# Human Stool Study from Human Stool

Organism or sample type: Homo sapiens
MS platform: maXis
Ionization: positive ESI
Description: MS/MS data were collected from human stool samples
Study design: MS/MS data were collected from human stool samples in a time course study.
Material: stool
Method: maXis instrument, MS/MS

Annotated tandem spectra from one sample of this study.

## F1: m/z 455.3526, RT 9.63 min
dominant (40-100%): m/z 203.181 [C15H23+]	189.165 [C14H21+]	177.164 [C13H21+]	205.160 [C14H21O+]	149.134 [C11H17+]	175.150 [C13H19+]	201.164 [C15H21+]	409.351 [C29H45O+ loss of CH2O2]
intermediate (10-40%): m/z 147.116 [C11H15+]	161.135	135.116 [C10H15+]	123.114	109.100 [C8H13+]	121.099
Call: Ion formula C30H47O3+; adduct and structure open.
Chance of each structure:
0.30 Maslinic acid, CC1(C)CCC2(C(=O)O)CCC3(C)C(=CCC4C5(C)CC(O)C(O)C(C)(C)C5CCC43C)C2C1 as [M+H-H2O]+
0.13 oleanonic acid, CC1(C)CCC2(C(=O)O)CCC3(C)C(=CCC4C5(C)CCC(=O)C(C)(C)C5CCC43C)C2C1 as [M+H]+
0.12 Betulonic acid, C=C(C)C1CCC2(C(=O)O)CCC3(C)C(CCC4C5(C)CCC(=O)C(C)(C)C5CCC43C)C12 as [M+H]+
0.08 Ursonic acid, CC1CCC2(C(=O)O)CCC3(C)C(=CCC4C5(C)CCC(=O)C(C)(C)C5CCC43C)C2C1C as [M+H]+
0.04 CC1(C)CCC2(C(=O)O)CCC3(C)C(=CCC4C5(C)CCC6OCC6(C)C5CCC43C)C2C1 as [M+H]+
0.33 something else

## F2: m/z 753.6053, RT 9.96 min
dominant (40-100%): m/z 359.296 [C24H39O2+]
intermediate (10-40%): m/z 360.299	751.488	341.285 [C24H37O+]	149.133 [C11H17+]	195.137 [C12H19O2+]	249.186 [C16H25O2+]	323.272 [C24H35+]	163.149 [C12H19+]	263.203 [C17H27O2+]
minor (0-10%): m/z 177.165 [C13H21+]	209.154 [C13H21O2+]	135.117 [C10H15+]	137.133 [C10H17+]
Call: Ion formula C48H81O6+; adduct and structure open.

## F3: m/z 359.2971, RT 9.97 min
dominant (40-100%): m/z 135.118 [C10H15+]	149.133 [C11H17+]	121.102 [C9H13+]	359.295 [C24H39O2+ (precursor)]	107.086 [C8H11+]	163.149 [C12H19+]	109.101 [C8H13+]
intermediate (10-40%): m/z 147.117 [C11H15+]	195.139 [C12H19O2+]	177.165 [C13H21+]	161.133 [C12H17+]	177.128 [C12H17O+]	133.102 [C10H13+]	151.112 [C10H15O+]
Call: Ion formula C24H39O2+; adduct and structure open. Likely class: Steroids and steroid derivatives. Possibly an in-source product of F2.

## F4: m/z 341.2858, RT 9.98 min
dominant (40-100%): m/z 213.163 [C16H21+]	323.276 [C24H35+ loss of H2O]	107.086 [C8H11+]	301.142	147.117 [C11H15+]	199.149 [C15H19+]	187.148 [C14H19+]	119.085 [C9H11+]
intermediate (10-40%): m/z 189.162	324.274	133.103	227.185	157.100 [C12H13+]	121.102 [C9H13+]
Call: Ion formula C24H37O+; adduct and structure open.

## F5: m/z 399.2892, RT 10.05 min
dominant (40-100%): m/z 135.117 [C10H15+]	149.133 [C11H17+]	359.300	323.273	121.102 [C9H13+]	107.087 [C8H11+]	147.118 [C11H15+]	109.102 [C8H13+]	95.087 [C7H11+]	195.138 [C12H19O2+]
intermediate (10-40%): m/z 163.149 [C12H19+]	213.167	175.149 [C13H19+]	145.103
Call: Neutral formula C24H40O3 ([M+Na]+); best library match Lithocholic acid, SMILES CC(CCC(=O)O)C1CCC2C3CCC4CC(O)CCC4(C)C3CCC12C.

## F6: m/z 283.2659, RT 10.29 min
dominant (40-100%): m/z 135.118 [C10H15+]	107.085 [C8H11+]	149.134 [C11H17+]	121.103	95.086 [C7H11+]	177.165
intermediate (10-40%): m/z 163.150	109.103	139.114	153.129 [C10H17O+]	97.103 [C7H13+]	97.067	247.248	167.144 [C11H19O+]
Call: Ion formula C18H35O2+; adduct and structure open. Another ion of the same compound would help confirm this.
